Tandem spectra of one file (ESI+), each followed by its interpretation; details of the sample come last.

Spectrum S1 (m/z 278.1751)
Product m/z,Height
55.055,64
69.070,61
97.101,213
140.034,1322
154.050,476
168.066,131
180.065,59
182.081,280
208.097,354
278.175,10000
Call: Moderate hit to 2-hydroxy-6,6a,8,10-tetramethyl-6,7,8,9,10,10a-hexahydroisochromeno[4,3-c]pyridin-1-one, CC1CC(C)C2c3c(ccn(O)c3=O)OC(C)C2(C)C1; C16H23NO3 as [M+H]+. The formula is firmer than the structure. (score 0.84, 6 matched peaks). Retention 12.1 min.
Annotated peaks: 140.034 = C6H6NO3+ loss of C10H18; 154.050 = C7H8NO3+ loss of C9H16; 168.066 = C8H10NO3+ loss of C8H14; 180.065 = C9H10NO3+ loss of C7H14; 182.081 = C9H12NO3+ loss of C7H12; 208.097 = C11H14NO3+ loss of C5H10; 278.175 = C16H24NO3+ (precursor)

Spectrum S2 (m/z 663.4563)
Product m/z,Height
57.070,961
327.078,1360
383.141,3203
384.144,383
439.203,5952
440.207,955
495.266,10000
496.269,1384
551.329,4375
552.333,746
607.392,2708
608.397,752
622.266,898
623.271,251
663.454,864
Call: [M+H]+, C42H63O4P, CC(C)(C)c1ccc(OP(=O)(Oc2ccc(C(C)(C)C)cc2C(C)(C)C)Oc2ccc(C(C)(C)C)cc2C(C)(C)C)c(C(C)(C)C)c1, Tris(2,4-di-tert-butylphenyl)phosphate [level 2] Regioisomers cannot be ruled out by MS2. Class: Organic acids and derivatives > Organic phosphoric acids and derivatives. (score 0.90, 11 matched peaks). Retention 12.2 min.
Annotated peaks: 327.078 = C18H16O4P+; 383.141 = C22H24O4P+; 439.203 = C26H32O4P+; 495.266 = C30H40O4P+ loss of C12H24; 551.329 = C34H48O4P+ loss of C8H16; 607.392 = C38H56O4P+ loss of C4H8; 663.454 = C42H64O4P+ (precursor)

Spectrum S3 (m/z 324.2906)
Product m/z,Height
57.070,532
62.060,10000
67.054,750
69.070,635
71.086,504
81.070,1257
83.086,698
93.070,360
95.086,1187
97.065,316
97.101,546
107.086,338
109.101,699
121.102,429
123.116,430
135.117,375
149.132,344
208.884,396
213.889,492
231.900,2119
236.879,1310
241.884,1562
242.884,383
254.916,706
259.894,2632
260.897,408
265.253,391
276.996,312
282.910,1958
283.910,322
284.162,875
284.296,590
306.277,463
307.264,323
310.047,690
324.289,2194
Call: Level 3: NAE 18:2 | C20H37NO2 | [M+H]+. The chain is known only by its carbons and double bonds. Retention 12.2 min.
Annotated peaks: 57.070 = C4H9+; 62.060 = C2H8NO+; 67.054 = C5H7+; 69.070 = C5H9+; 71.086 = C5H11+; 81.070 = C6H9+; 83.086 = C6H11+; 95.086 = C7H11+; 97.101 = C7H13+; 109.101 = C8H13+; 121.102 = C9H13+; 123.116 = C9H15+; 324.289 = C20H38NO2+ (precursor)

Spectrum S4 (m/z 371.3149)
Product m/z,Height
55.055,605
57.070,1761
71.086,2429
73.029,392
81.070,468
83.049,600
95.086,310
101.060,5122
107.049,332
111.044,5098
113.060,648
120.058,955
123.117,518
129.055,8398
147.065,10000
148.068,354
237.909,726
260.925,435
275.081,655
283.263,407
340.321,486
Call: [M+H]+ of C22H42O4. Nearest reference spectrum Di(2-ethylhexyl) adipate, CCCCC(CC)COC(=O)CCCCC(=O)OCC(CC)CCCC; the fit is partial, so an isomer is as likely. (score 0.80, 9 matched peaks). Retention 12.2 min.
Annotated peaks: 55.055 = C4H7+; 57.070 = C4H9+; 71.086 = C5H11+; 101.060 = C5H9O2+; 111.044 = C6H7O2+; 129.055 = C6H9O3+; 147.065 = C6H11O4+

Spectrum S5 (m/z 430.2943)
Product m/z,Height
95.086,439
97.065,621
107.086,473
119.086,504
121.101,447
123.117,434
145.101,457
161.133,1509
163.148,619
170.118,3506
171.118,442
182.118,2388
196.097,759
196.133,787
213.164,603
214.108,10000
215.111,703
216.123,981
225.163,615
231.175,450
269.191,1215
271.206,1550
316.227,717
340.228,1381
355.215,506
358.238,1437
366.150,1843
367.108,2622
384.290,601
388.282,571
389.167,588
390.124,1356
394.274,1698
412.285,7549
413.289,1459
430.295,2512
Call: [M+H]+ of C26H39NO4; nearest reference CCC(C)c1c(O)c(C(=O)C2C3C(C)CC(C)CC3C=CC2C2(C)OC2C)c(O)n1C, or a close isomer. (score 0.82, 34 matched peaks). Retention 12.3 min.
Annotated peaks: 95.086 = C7H11+; 97.065 = C6H9O+; 107.086 = C8H11+; 119.086 = C9H11+; 121.101 = C9H13+; 145.101 = C11H13+; 161.133 = C12H17+; 163.148 = C12H19+; 170.118 = C9H16NO2+; 171.118 = C13H15+; 182.118 = C10H16NO2+; 196.097 = C10H14NO3+; 196.133 = C11H18NO2+; 213.164 = C16H21+; 214.108 = C10H16NO4+; 225.163 = C17H21+; 231.175 = C16H23O+ loss of C10H17NO3; 316.227 = C20H30NO2+ loss of C6H10O2; 340.228 = C22H30NO2+ loss of C4H10O2; 358.238 = C22H32NO3+ loss of C4H8O; 384.290 = C25H38NO2+ loss of CH2O2; 394.274 = C26H36NO2+ loss of 2 H2O; 412.285 = C26H38NO3+ loss of H2O; 430.295 = C26H40NO4+ (precursor)

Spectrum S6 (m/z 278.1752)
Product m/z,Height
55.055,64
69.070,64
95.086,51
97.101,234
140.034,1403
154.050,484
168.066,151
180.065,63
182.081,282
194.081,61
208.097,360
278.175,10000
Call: Ion C16H24NO3+, likely [M+H]+ of C16H23NO3; structure open. Retention 12.3 min.
Possible structures for C16H23NO3 [M+H]+ (probability): 0.33 Cordypyridone B, C=CC1(C)CC(C)CC(C)C1c1c(O)ccn(O)c1=O; 0.16 CC1CC(C)C2c3c(ccn(O)c3=O)OC(C)C2(C)C1; 0.12 C=CCC1CC(C)CC(C)C1c1c(O)ccn(O)c1=O; 0.10 Hypocrellutin A, CC1CC(C)C2c3c(ccn(O)c3=O)OC(C)(C1)C2C; 0.29 something else
Annotated peaks: 55.055 = C4H7+; 69.070 = C5H9+; 97.101 = C7H13+ loss of C9H11NO3; 140.034 = C6H6NO3+ loss of C10H18; 154.050 = C7H8NO3+ loss of C9H16; 168.066 = C8H10NO3+ loss of C8H14; 180.065 = C9H10NO3+ loss of C7H14; 182.081 = C9H12NO3+ loss of C7H12; 194.081 = C10H12NO3+ loss of C6H12; 208.097 = C11H14NO3+ loss of C5H10; 278.175 = C16H24NO3+ (precursor)

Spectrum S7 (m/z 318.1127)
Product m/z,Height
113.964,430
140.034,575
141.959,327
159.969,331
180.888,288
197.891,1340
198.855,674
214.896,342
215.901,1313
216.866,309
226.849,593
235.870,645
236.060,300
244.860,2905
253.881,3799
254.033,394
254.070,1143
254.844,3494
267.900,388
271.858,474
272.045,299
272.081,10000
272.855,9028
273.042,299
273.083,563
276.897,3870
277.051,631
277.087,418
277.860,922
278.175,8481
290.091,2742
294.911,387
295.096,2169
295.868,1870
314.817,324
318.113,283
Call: Unassigned. Retention 12.4 min.

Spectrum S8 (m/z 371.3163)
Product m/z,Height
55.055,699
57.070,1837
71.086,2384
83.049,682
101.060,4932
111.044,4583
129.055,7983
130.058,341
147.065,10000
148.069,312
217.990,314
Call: Di(2-ethylhexyl) adipate, C22H42O4, [M+H]+, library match (level 2). SMILES CCCCC(CC)COC(=O)CCCCC(=O)OCC(CC)CCCC. Class: Lipids and lipid-like molecules > Fatty Acyls. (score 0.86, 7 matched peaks). Retention 12.4 min.
Annotated peaks: 55.055 = C4H7+; 57.070 = C4H9+ from *CCCC; 71.086 = C5H11+; 101.060 = C5H9O2+; 111.044 = C6H7O2+; 129.055 = C6H9O3+; 147.065 = C6H11O4+

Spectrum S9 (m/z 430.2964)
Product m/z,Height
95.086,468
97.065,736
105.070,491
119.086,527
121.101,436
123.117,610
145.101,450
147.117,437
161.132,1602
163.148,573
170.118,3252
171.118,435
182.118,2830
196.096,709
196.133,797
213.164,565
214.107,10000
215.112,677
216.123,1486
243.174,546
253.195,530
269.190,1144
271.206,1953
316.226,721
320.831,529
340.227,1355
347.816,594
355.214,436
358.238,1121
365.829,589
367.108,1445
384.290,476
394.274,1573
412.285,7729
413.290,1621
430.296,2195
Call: C26H39NO4, [M+H]+: CCC(C)c1c(O)c(C(=O)C2C3C(C)CC(C)CC3C=CC2C2(C)OC2C)c(O)n1C or an isomer (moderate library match). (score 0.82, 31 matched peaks). Retention 12.4 min.
Annotated peaks: 95.086 = C7H11+; 97.065 = C6H9O+; 105.070 = C8H9+; 119.086 = C9H11+; 121.101 = C9H13+; 145.101 = C11H13+; 147.117 = C11H15+; 161.132 = C12H17+; 163.148 = C12H19+; 170.118 = C9H16NO2+; 182.118 = C10H16NO2+; 196.096 = C10H14NO3+; 196.133 = C11H18NO2+; 213.164 = C16H21+; 214.107 = C10H16NO4+; 243.174 = C17H23O+ loss of C9H17NO3; 316.226 = C20H30NO2+ loss of C6H10O2; 340.227 = C22H30NO2+ loss of C4H10O2; 358.238 = C22H32NO3+ loss of C4H8O; 384.290 = C25H38NO2+ loss of CH2O2; 394.274 = C26H36NO2+ loss of 2 H2O; 412.285 = C26H38NO3+ loss of H2O; 430.296 = C26H40NO4+ (precursor)

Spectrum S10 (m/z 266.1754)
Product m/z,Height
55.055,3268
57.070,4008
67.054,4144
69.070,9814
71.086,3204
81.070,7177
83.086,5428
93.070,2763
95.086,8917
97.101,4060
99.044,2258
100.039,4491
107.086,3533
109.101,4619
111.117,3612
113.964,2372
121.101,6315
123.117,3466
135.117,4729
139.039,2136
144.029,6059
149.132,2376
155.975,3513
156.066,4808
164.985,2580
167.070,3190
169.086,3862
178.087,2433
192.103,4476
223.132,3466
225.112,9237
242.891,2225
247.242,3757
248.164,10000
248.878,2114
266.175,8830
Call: Composition C15H24NO3+; not identified further. Retention 12.5 min.
Annotated peaks: 55.055 = C4H7+; 57.070 = C4H9+; 67.054 = C5H7+ loss of C10H17NO3; 69.070 = C5H9+ loss of C10H15NO3; 71.086 = C5H11+ loss of C10H13NO3; 81.070 = C6H9+ loss of C9H15NO3; 83.086 = C6H11+ loss of C9H13NO3; 93.070 = C7H9+ loss of C8H15NO3; 95.086 = C7H11+ loss of C8H13NO3; 97.101 = C7H13+ loss of C8H11NO3; 99.044 = C5H7O2+ loss of C10H17NO; 100.039 = C4H6NO2+ loss of C11H18O; 107.086 = C8H11+ loss of C7H13NO3; 109.101 = C8H13+ loss of C7H11NO3; 111.117 = C8H15+ loss of C7H9NO3; 121.101 = C9H13+ loss of C6H11NO3; 123.117 = C9H15+ loss of C6H9NO3; 135.117 = C10H15+ loss of C5H9NO3; 139.039 = C7H7O3+ loss of C8H17N; 149.132 = C11H17+ loss of C4H7NO3; 156.066 = C7H10NO3+ loss of C8H14; 167.070 = C9H11O3+ loss of C6H13N; 169.086 = C9H13O3+ loss of C6H11N; 178.087 = C10H12NO2+ loss of C5H12O; 192.103 = C11H14NO2+ loss of C4H10O; 223.132 = C13H19O3+ loss of C2H5N; 248.164 = C15H22NO2+ loss of H2O; 266.175 = C15H24NO3+ (precursor)

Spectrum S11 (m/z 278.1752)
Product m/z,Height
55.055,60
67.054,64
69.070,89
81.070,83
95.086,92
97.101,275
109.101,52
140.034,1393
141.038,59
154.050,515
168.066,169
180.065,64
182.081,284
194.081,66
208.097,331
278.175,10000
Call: Ion C16H24NO3+, likely [M+H]+ of C16H23NO3; structure open. Retention 12.5 min.
Possible structures for C16H23NO3 [M+H]+ (probability): 0.33 Cordypyridone B, C=CC1(C)CC(C)CC(C)C1c1c(O)ccn(O)c1=O; 0.16 CC1CC(C)C2c3c(ccn(O)c3=O)OC(C)C2(C)C1; 0.12 C=CCC1CC(C)CC(C)C1c1c(O)ccn(O)c1=O; 0.10 Hypocrellutin A, CC1CC(C)C2c3c(ccn(O)c3=O)OC(C)(C1)C2C; 0.29 something else
Annotated peaks: 55.055 = C4H7+; 67.054 = C5H7+; 69.070 = C5H9+; 81.070 = C6H9+ loss of C10H15NO3; 95.086 = C7H11+ loss of C9H13NO3; 97.101 = C7H13+ loss of C9H11NO3; 140.034 = C6H6NO3+ loss of C10H18; 154.050 = C7H8NO3+ loss of C9H16; 168.066 = C8H10NO3+ loss of C8H14; 180.065 = C9H10NO3+ loss of C7H14; 182.081 = C9H12NO3+ loss of C7H12; 194.081 = C10H12NO3+ loss of C6H12; 208.097 = C11H14NO3+ loss of C5H10; 278.175 = C16H24NO3+ (precursor)

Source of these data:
Source given for the study: Alternaria
Mass spectrometer: Q Exactive
Material: fungal culture extract
Extract: ethyl acetate
Time: 3 weeks
Method: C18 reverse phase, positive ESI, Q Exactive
Data set: Chemical and Genetic Fungal Diversity
Accession: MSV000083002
